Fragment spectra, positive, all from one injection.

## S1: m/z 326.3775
57.0705 7 C4H9+
58.0658 3 C3H8N+
95.0494 2
152.0616 4
153.0695 2
186.2216 12 C12H28N+
233.0349 5
233.8349 2
251.0449 1
326.3770 100 C22H48N+ (precursor)
Interpretation: [M]+ of C22H48N: Didecyl-dimethylammonium, CCCCCCCCCC[N+](C)(C)CCCCCCCCCC, or an isomer much like it. Class: Organonitrogen compounds. (p = 0.90). Retention time: 5.3 min.
Ranked candidates for C22H48N [M]+: 0.90 Didecyl-dimethylammonium, CCCCCCCCCC[N+](C)(C)CCCCCCCCCC | 0.10 none of these

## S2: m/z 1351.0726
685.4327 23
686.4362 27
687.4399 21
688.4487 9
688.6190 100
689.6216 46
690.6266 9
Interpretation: No confident match or formula. Retention time: 5.3 min.

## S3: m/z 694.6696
57.0706 16 C4H9+
60.0450 30 C2H6NO+
67.0548 14 C5H7+
82.0656 39 C5H8N+
264.2679 59 C18H34N+
292.2990 100 C20H38N+
293.3029 22
310.3097 15 C20H40NO+
327.0766 14
676.6572 20
Interpretation: Ion C44H88NO4+, likely [M+H]+ of C44H87NO4; structure open. Class: Sphingolipids. (p = 0.92). Retention time: 5.3 min.

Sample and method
Source: Mus musculus
Acquired on: Q Exactive Plus
Preparation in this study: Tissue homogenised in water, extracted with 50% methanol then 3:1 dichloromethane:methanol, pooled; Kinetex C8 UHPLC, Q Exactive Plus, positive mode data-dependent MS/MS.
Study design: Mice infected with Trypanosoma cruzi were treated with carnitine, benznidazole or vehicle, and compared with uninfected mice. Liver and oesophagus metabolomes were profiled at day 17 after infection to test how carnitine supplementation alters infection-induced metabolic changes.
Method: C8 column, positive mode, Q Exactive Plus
Strain: C3H/HeJ
Health: acute Chagas disease
Time: 17 days after infection
Treatment: infected, carnitine
Material: oesophagus
Title: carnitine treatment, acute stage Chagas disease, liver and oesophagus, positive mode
